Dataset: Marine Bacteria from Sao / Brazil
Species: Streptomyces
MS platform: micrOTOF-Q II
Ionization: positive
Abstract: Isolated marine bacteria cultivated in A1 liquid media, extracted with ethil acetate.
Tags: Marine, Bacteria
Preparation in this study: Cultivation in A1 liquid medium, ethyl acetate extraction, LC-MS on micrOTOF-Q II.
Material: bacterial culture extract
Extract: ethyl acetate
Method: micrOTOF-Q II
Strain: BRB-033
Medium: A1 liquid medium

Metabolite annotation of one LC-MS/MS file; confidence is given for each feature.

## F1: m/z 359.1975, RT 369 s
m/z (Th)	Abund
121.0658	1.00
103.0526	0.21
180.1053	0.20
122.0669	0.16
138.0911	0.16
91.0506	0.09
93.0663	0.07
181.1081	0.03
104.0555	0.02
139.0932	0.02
Ion formula C20H27N2O4+; adduct and structure open. Estimated probability 0.98.
Annotated peaks: 138.0911 C8H12NO+; 121.0658 C8H9O+; 103.0526 C8H7+; 93.0663 C2H9N2O2+; 91.0506 C2H7N2O2+

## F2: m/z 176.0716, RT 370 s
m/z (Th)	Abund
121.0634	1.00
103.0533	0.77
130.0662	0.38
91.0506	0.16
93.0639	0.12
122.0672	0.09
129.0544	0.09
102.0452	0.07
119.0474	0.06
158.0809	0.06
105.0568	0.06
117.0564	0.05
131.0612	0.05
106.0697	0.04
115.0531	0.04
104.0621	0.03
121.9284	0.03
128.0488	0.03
Likely formula C10H9NO2 ([M+H]+, ion C10H10NO2+). Estimated probability 0.98.
Annotated peaks: 130.0662 C9H8N+ (loss of CH2O2); 121.0634 C8H9O+ (loss of C2HNO); 119.0474 C8H7O+ (loss of C2H3NO); 115.0531 C9H7+ (loss of CH3NO2); 103.0533 C8H7+ (loss of C2H3NO2)

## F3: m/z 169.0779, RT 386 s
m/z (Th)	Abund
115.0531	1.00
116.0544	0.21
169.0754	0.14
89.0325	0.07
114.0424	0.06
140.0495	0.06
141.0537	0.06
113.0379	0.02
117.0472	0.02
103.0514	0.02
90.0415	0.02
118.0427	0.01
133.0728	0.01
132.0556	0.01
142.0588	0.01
Likely formula C11H8N2 ([M+H]+, ion C11H9N2+). Class: Indoles and derivatives. Estimated probability 0.90.
Structure candidates for C11H8N2 [M+H]+, most likely first: Norharman, c1ccc2c(c1)[nH]c1cnccc12: 6%; Carboline, c1ccc2c(c1)[nH]c1ncccc12: 5%; none of these: 89%
Annotated peaks: 169.0754 C11H9N2+ precursor; 140.0495 C10H6N+ (loss of CH3N); 115.0531 C9H7+ (loss of C2H2N2)

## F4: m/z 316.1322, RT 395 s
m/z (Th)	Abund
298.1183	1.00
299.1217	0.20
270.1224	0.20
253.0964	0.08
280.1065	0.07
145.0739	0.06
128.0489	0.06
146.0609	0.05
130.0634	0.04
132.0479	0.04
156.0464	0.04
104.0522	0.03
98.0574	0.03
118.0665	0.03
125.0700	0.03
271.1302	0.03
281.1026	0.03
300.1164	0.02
Likely formula C16H17N3O4 ([M+H]+, ion C16H18N3O4+). Estimated probability 0.96.
Structure candidates for C16H17N3O4 [M+H]+, most likely first: Asperochramide D, O=C1NC(CC2(O)C(=O)Nc3ccccc32)C(=O)N2CCCC12: 19%; O=C1C2CCCN2C(=O)C2(O)CC3(O)c4ccccc4NC3N12 (in silico): 3%; O=C1C2C(O)C3(O)c4ccccc4NC3N2C(=O)C2CCCN12 (in silico): 3%; none of these: 75%
Annotated peaks: 298.1183 C16H16N3O3+ (loss of H2O); 280.1065 C16H14N3O2+ (loss of 2 H2O); 270.1224 C15H16N3O2+ (loss of CH2O2); 253.0964 C15H13N2O2+ (loss of CH5NO2); 146.0609 C9H8NO+; 145.0739 C9H9N2+; 130.0634 C9H8N+; 128.0489 C9H6N+

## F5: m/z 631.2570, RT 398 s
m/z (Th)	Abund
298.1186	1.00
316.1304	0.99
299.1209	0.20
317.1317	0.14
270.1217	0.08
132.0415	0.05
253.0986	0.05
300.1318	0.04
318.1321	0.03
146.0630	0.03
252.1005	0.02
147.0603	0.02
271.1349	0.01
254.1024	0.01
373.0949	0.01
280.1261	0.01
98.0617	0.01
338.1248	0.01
Ion formula C32H35N6O8+; adduct and structure open. Estimated probability 0.98.
Annotated peaks: 270.1217 C15H16N3O2+

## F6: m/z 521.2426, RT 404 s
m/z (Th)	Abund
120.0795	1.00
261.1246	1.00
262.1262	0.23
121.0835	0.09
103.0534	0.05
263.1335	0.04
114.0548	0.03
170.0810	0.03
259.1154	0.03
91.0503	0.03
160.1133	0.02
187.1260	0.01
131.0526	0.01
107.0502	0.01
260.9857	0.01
Ion formula C28H33N4O6+; adduct and structure open. Class: Carboxylic acids and derivatives. Estimated probability 0.98.
Annotated peaks: 120.0795 C8H10N+; 103.0534 C8H7+

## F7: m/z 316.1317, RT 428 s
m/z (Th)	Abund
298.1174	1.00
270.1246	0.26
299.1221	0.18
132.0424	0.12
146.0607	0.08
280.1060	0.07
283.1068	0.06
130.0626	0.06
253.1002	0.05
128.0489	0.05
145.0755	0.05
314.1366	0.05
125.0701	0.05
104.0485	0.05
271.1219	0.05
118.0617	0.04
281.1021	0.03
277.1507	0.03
Likely formula C16H17N3O4 ([M+H]+, ion C16H18N3O4+). Estimated probability 0.95.
Structure candidates for C16H17N3O4 [M+H]+, most likely first: Asperochramide D, O=C1NC(CC2(O)C(=O)Nc3ccccc32)C(=O)N2CCCC12: 19%; O=C1C2CCCN2C(=O)C2(O)CC3(O)c4ccccc4NC3N12 (in silico): 3%; O=C1C2C(O)C3(O)c4ccccc4NC3N2C(=O)C2CCCN12 (in silico): 3%; none of these: 75%
Annotated peaks: 298.1174 C16H16N3O3+ (loss of H2O); 280.1060 C16H14N3O2+ (loss of 2 H2O); 270.1246 C15H16N3O2+ (loss of CH2O2); 146.0607 C9H8NO+; 145.0755 C9H9N2+; 132.0424 C8H6NO+; 128.0489 C9H6N+; 125.0701 C6H9N2O+; 104.0485 C7H6N+

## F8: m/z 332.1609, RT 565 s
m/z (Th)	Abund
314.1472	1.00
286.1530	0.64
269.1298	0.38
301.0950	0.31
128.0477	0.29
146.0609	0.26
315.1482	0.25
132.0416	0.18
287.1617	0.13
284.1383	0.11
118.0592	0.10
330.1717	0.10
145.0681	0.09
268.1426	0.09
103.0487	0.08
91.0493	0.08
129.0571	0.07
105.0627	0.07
Tentative composition C17H22N3O4+. Estimated probability 0.64.
Annotated peaks: 314.1472 C17H20N3O3+ (loss of H2O); 286.1530 C16H20N3O2+ (loss of CH2O2); 284.1383 C16H18N3O2+ (loss of CH4O2); 269.1298 C16H17N2O2+ (loss of CH5NO2); 268.1426 C16H18N3O+ (loss of CH2O2 + H2O); 146.0609 C9H8NO+; 128.0477 C9H6N+; 118.0592 C3H8N3O2+; 103.0487 C3H7N2O2+; 91.0493 C2H7N2O2+

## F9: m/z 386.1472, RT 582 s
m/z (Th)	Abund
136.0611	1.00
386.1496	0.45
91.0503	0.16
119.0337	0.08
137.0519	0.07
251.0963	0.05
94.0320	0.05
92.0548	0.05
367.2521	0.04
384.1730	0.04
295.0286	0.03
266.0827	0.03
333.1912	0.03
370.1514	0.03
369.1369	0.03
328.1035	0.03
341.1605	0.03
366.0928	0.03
Likely formula C18H19N5O5 ([M+H]+, ion C18H20N5O5+). Class: Purine nucleosides. Estimated probability 0.92.
Structure candidates for C18H19N5O5 [M+H]+, most likely first: Cc1ccc(C(=O)OCC2OC(n3cnc4c(N)ncnc43)C(O)C2O)cc1: 13%; Nc1ncnc2c1ncn2C1OC(COC(=O)Cc2ccccc2)C(O)C1O: 10%; none of these: 77%
Annotated peaks: 91.0503 C2H7N2O2+

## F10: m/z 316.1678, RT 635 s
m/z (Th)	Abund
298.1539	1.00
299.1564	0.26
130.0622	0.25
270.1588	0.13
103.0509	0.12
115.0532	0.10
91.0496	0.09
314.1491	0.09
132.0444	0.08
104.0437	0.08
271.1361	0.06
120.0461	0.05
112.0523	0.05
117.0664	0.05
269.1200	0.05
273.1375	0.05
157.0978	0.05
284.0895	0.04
Tentative composition C17H22N3O3+. Estimated probability 0.60.
Annotated peaks: 298.1539 C17H20N3O2+ (loss of H2O); 270.1588 C16H20N3O+ (loss of CH2O2); 157.0978 C7H13N2O2+; 132.0444 C8H6NO+; 117.0664 C4H9N2O2+; 115.0532 C9H7+; 103.0509 C3H7N2O2+; 91.0496 C2H7N2O2+

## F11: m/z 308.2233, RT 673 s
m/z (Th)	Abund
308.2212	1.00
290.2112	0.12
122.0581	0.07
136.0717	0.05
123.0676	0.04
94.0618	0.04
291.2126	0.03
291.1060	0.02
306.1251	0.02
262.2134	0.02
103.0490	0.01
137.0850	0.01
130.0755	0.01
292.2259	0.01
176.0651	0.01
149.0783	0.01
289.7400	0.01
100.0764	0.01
Ion formula C18H30NO3+; adduct and structure open. Estimated probability 0.92.
Structure candidates for C18H29NO3 [M+H]+, most likely first: 1-hydroxy-12-(5-hydroxy-6-methylpyridin-2-yl)dodecan-6-one, Cc1nc(CCCCCCC(=O)CCCCCO)ccc1O: 18%; 12-(4-hydroxyanilino)dodecanoic acid, O=C(O)CCCCCCCCCCCNc1ccc(O)cc1: 3%; O=C(O)CC1(CN2CC3(CCCCC3)CC2=O)CCCCC1: 3%; none of these: 76%
Annotated peaks: 308.2212 C18H30NO3+ precursor; 290.2112 C18H28NO2+ (loss of H2O); 262.2134 C17H28NO+ (loss of CH2O2); 122.0581 C7H8NO+; 100.0764 C5H10NO+

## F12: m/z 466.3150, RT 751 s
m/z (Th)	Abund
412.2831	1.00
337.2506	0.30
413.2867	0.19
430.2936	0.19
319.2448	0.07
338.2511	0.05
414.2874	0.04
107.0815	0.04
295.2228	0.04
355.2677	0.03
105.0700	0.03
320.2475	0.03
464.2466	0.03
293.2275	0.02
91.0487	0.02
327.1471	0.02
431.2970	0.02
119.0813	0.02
[M+H]+ of C26H43NO6: glycocholic acid, CC(CCC(=O)NCC(=O)O)C1CCC2C3C(O)CC4CC(O)CCC4(C)C3CC(O)C12C, or an isomer much like it. Class: Steroids and steroid derivatives. Estimated probability 0.91.
Structure candidates for C26H43NO6 [M+H]+, most likely first: glycocholic acid, CC(CCC(=O)NCC(=O)O)C1CCC2C3C(O)CC4CC(O)CCC4(C)C3CC(O)C12C: 28%; CC(CCC(=O)NCC(=O)O)C1CCC2C3(O)CCC4CC(O)CCC4(C)C3CC(O)C12C: 12%; none of these: 60%
Annotated peaks: 430.2936 C26H40NO4+ (loss of 2 H2O); 412.2831 C26H38NO3+ (loss of 3 H2O); 337.2506 C24H33O+; 319.2448 C17H35O5+

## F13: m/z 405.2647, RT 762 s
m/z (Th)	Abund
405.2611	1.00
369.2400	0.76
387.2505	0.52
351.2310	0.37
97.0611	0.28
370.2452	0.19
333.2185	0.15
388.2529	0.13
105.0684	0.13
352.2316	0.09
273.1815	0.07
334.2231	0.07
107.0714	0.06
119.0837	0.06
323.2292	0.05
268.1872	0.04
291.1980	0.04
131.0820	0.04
Ion formula C24H37O5+; adduct and structure open. Class: Steroids and steroid derivatives. May be an in-source fragment. Estimated probability 0.99.
Annotated peaks: 405.2611 C24H37O5+ precursor; 387.2505 C24H35O4+ (loss of H2O); 369.2400 C24H33O3+ (loss of 2 H2O); 351.2310 C24H31O2+ (loss of 3 H2O); 333.2185 C24H29O+ (loss of H8O4); 273.1815 C18H25O2+; 119.0837 C9H11+; 107.0714 C4H11O3+; 105.0684 C8H9+

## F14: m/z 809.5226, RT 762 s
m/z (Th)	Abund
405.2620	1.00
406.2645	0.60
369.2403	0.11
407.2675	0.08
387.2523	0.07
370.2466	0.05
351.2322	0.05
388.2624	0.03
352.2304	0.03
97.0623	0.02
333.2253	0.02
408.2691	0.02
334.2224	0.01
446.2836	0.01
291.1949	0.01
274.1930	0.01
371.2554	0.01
Ion formula C48H73O10+; adduct and structure open. Class: Steroids and steroid derivatives. Estimated probability 0.94.
Annotated peaks: 405.2620 C24H37O5+; 387.2523 C24H35O4+; 369.2403 C24H33O3+

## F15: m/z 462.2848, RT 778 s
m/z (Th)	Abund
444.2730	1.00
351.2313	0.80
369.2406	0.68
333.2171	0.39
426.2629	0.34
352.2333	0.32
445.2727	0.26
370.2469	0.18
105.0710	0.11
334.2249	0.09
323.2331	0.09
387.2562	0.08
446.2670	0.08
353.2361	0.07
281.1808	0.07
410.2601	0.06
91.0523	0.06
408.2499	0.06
Tentative composition C26H40NO6+. Class: Steroids and steroid derivatives. Estimated probability 0.86.
Annotated peaks: 444.2730 C26H38NO5+ (loss of H2O); 426.2629 C26H36NO4+ (loss of 2 H2O); 408.2499 C26H34NO3+ (loss of 3 H2O); 369.2406 C24H33O3+ (loss of C2H7NO3); 351.2313 C24H31O2+; 333.2171 C24H29O+; 323.2331 C23H31O+; 105.0710 C8H9+; 91.0523 C7H7+

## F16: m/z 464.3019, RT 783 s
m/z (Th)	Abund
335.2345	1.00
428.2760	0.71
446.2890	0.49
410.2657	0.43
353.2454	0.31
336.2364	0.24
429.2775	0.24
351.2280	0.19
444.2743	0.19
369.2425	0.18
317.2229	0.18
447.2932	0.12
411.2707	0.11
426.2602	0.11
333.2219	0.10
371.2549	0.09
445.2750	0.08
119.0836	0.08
Ion formula C26H42NO6+; adduct and structure open. Estimated probability 1.00.
Annotated peaks: 446.2890 C26H40NO5+ (loss of H2O); 428.2760 C26H38NO4+ (loss of 2 H2O); 410.2657 C26H36NO3+ (loss of 3 H2O); 371.2549 C24H35O3+ (loss of C2H7NO3); 369.2425 C24H33O3+ (loss of C2H9NO3); 353.2454 C24H33O2+; 351.2280 C24H31O2+; 335.2345 C24H31O+; 317.2229 C24H29+; 119.0836 C9H11+

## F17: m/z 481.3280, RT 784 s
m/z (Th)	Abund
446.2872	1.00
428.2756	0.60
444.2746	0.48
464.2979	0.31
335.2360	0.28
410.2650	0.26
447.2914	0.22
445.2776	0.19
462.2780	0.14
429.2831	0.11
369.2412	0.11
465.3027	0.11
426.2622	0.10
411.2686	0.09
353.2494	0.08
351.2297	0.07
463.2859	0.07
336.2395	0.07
Likely formula C26H41NO6 ([M+NH4]+, ion C26H45N2O6+). Estimated probability 0.94.
Structure candidates for C26H41NO6 [M+NH4]+, most likely first: 7-oxo-glycodeoxycholate, CC(CCC(=O)NCC(=O)O)C1CCC2C3C(=O)CC4CC(O)CCC4(C)C3CC(O)C12C: 12%; none of these: 88%
Annotated peaks: 464.2979 C26H42NO6+ (loss of NH3); 446.2872 C26H40NO5+ (loss of H2O + NH3); 428.2756 C26H38NO4+ (loss of 2 H2O + NH3); 410.2650 C26H36NO3+ (loss of H9NO3); 369.2412 C24H33O3+; 353.2494 C24H33O2+; 335.2360 C24H31O+

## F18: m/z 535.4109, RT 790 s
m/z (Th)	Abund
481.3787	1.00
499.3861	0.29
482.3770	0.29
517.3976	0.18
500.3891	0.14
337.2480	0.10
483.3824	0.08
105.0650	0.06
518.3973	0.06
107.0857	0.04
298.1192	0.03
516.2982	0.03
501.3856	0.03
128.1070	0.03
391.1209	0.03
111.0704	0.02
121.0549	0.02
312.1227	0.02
Likely formula C31H54N2O5 ([M+H]+, ion C31H55N2O5+). Class: Steroids and steroid derivatives. Estimated probability 0.96.
Structure candidates for C31H54N2O5 [M+H]+, most likely first: N-acetyl-cadaverine-CA, CC(=O)NCCCCCNC(=O)CCC(C)C1CCC2C3C(O)CC4CC(O)CCC4(C)C3CC(O)C12C (in silico): 10%; CC(=O)NCCCCCNC(=O)CCC(C)C1CCC2C3C(O)C(O)C4CC(O)CCC4(C)C3CCC12C (in silico): 4%; none of these: 86%
Annotated peaks: 517.3976 C31H53N2O4+ (loss of H2O); 499.3861 C31H51N2O3+ (loss of 2 H2O); 482.3770 C28H52NO5+ (loss of C3H3N); 481.3787 C31H49N2O2+ (loss of 3 H2O); 337.2480 C19H33N2O3+; 107.0857 C8H11+; 105.0650 C3H9N2O2+

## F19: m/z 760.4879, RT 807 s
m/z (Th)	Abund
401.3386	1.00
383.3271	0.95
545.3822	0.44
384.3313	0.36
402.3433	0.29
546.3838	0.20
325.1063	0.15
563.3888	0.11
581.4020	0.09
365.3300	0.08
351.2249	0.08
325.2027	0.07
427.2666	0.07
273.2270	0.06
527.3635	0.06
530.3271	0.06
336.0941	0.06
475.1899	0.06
Likely formula C39H66O13 ([M+NH4]+, ion C39H70NO13+). Estimated probability 0.93.
Annotated peaks: 581.4020 C33H57O8+; 563.3888 C33H55O7+; 530.3271 C27H48NO9+; 427.2666 C23H39O7+; 401.3386 C27H45O2+; 383.3271 C27H43O+; 336.0941 C12H18NO10+; 325.1063 C19H17O5+

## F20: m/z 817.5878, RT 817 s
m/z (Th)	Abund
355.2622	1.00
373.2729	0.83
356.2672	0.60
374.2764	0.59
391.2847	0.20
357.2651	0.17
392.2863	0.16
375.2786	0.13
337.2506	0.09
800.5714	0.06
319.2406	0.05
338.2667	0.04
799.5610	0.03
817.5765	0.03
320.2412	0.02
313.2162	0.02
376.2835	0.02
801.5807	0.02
Ion formula C48H81O10+; adduct and structure open. Class: Steroids and steroid derivatives. Estimated probability 1.00.
Annotated peaks: 817.5765 C48H81O10+ precursor; 391.2847 C24H39O4+; 373.2729 C24H37O3+; 355.2622 C24H35O2+; 337.2506 C24H33O+; 319.2406 C24H31+

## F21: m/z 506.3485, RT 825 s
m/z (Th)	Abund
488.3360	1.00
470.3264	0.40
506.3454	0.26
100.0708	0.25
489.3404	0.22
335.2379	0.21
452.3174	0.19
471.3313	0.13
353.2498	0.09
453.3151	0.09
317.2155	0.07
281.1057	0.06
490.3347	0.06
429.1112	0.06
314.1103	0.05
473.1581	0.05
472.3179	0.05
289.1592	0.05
Ion formula C29H48NO6+; adduct and structure open. Class: Steroids and steroid derivatives. Estimated probability 0.99.
Annotated peaks: 506.3454 C29H48NO6+ precursor; 488.3360 C29H46NO5+ (loss of H2O); 470.3264 C29H44NO4+ (loss of 2 H2O); 453.3151 C26H45O6+ (loss of C3H3N); 452.3174 C29H42NO3+ (loss of 3 H2O); 335.2379 C17H35O6+

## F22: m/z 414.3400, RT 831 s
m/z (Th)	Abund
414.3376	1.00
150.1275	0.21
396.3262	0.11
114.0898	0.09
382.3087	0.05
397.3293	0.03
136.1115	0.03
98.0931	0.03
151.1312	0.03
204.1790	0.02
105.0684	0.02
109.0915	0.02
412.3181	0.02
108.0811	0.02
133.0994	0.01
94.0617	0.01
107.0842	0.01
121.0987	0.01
Tentative composition C27H44NO2+. Class: Steroids and steroid derivatives. Estimated probability 0.78.
Annotated peaks: 414.3376 C27H44NO2+ precursor; 396.3262 C27H42NO+ (loss of H2O); 382.3087 C26H40NO+ (loss of CH4O); 150.1275 C10H16N+; 136.1115 C9H14N+; 133.0994 C10H13+; 114.0898 C6H12NO+; 108.0811 C7H10N+; 107.0842 C8H11+; 105.0684 C8H9+

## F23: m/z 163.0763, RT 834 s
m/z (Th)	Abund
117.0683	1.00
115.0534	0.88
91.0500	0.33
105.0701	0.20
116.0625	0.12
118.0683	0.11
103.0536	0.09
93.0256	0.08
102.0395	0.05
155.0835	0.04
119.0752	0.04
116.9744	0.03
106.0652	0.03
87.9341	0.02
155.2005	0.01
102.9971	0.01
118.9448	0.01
Likely formula C10H10O2 ([M+H]+, ion C10H11O2+). Estimated probability 0.91.
Annotated peaks: 117.0683 C9H9+ (loss of CH2O2); 115.0534 C9H7+ (loss of CH4O2); 105.0701 C8H9+ (loss of C2H2O2); 103.0536 C8H7+ (loss of C2H4O2)

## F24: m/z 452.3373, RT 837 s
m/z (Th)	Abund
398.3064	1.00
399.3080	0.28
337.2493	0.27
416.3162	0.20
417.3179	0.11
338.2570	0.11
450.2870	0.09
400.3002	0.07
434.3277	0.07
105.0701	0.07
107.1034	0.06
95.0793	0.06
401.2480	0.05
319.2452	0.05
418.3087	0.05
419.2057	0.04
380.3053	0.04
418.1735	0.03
Likely formula C26H45NO5 ([M+H]+, ion C26H46NO5+). Class: Steroids and steroid derivatives. Estimated probability 0.94.
Annotated peaks: 434.3277 C26H44NO4+ (loss of H2O); 416.3162 C26H42NO3+ (loss of 2 H2O); 400.3002 C22H42NO5+ (loss of C4H4); 398.3064 C26H40NO2+ (loss of 3 H2O); 337.2493 C24H33O+; 319.2452 C17H35O5+; 105.0701 C8H9+

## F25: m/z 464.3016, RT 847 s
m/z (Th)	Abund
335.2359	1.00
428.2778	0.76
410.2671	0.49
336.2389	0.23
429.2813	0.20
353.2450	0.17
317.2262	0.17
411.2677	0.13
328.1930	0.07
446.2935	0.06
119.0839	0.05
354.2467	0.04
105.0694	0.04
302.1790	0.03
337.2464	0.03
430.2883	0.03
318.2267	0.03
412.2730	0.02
Ion formula C26H42NO6+; adduct and structure open. Class: Steroids and steroid derivatives. Estimated probability 1.00.
Annotated peaks: 428.2778 C26H38NO4+ (loss of 2 H2O); 410.2671 C26H36NO3+ (loss of 3 H2O); 353.2450 C24H33O2+; 335.2359 C24H31O+; 317.2262 C24H29+; 119.0839 C9H11+; 105.0694 C8H9+

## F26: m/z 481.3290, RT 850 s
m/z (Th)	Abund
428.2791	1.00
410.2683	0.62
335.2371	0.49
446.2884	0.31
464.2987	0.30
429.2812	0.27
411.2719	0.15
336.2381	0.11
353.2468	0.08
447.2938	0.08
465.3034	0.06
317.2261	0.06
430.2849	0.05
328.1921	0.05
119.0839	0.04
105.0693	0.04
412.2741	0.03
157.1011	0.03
Likely formula C26H41NO6 ([M+NH4]+, ion C26H45N2O6+). Class: Steroids and steroid derivatives. Estimated probability 0.98.
Structure candidates for C26H41NO6 [M+NH4]+, most likely first: 7-oxo-glycodeoxycholate, CC(CCC(=O)NCC(=O)O)C1CCC2C3C(=O)CC4CC(O)CCC4(C)C3CC(O)C12C: 13%; none of these: 87%
Annotated peaks: 464.2987 C26H42NO6+ (loss of NH3); 446.2884 C26H40NO5+ (loss of H2O + NH3); 428.2791 C26H38NO4+ (loss of 2 H2O + NH3); 410.2683 C26H36NO3+ (loss of H9NO3); 353.2468 C24H33O2+; 335.2371 C24H31O+; 317.2261 C24H29+; 119.0839 C9H11+

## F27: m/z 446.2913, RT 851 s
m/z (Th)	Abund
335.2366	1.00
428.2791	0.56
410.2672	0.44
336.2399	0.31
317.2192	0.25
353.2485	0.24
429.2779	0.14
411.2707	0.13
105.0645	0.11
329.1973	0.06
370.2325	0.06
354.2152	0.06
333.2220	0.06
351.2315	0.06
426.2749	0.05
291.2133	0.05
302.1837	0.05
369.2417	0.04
Ion formula C26H40NO5+; adduct and structure open. Class: Steroids and steroid derivatives. Estimated probability 0.98. May be an in-source fragment of F26.
Annotated peaks: 428.2791 C26H38NO4+ (loss of H2O); 410.2672 C26H36NO3+ (loss of 2 H2O); 370.2325 C23H32NO3+ (loss of C3H8O2); 369.2417 C24H33O3+ (loss of C2H7NO2); 353.2485 C24H33O2+ (loss of C2H7NO3); 351.2315 C24H31O2+ (loss of C2H9NO3); 335.2366 C24H31O+; 333.2220 C24H29O+; 291.2133 C15H31O5+

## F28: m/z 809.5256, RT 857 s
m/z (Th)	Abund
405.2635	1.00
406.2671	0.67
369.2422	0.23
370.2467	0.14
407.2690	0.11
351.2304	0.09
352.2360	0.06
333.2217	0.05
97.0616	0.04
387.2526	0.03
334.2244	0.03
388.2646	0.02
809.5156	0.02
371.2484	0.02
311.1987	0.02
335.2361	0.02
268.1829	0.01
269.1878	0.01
Ion formula C48H73O10+; adduct and structure open. Class: Steroids and steroid derivatives. Estimated probability 0.94.
Annotated peaks: 809.5156 C48H73O10+ precursor; 405.2635 C24H37O5+; 369.2422 C24H33O3+; 351.2304 C24H31O2+

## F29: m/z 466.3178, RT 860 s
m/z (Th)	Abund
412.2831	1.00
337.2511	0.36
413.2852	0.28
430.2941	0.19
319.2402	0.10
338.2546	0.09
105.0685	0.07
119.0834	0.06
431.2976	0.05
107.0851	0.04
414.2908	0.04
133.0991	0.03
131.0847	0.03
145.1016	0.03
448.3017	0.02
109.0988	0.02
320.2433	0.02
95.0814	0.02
Ion formula C26H44NO6+; adduct and structure open. Class: Steroids and steroid derivatives. Estimated probability 1.00.
Annotated peaks: 430.2941 C26H40NO4+ (loss of 2 H2O); 412.2831 C26H38NO3+ (loss of 3 H2O); 337.2511 C24H33O+; 319.2402 C24H31+; 119.0834 C9H11+; 107.0851 C8H11+; 105.0685 C8H9+
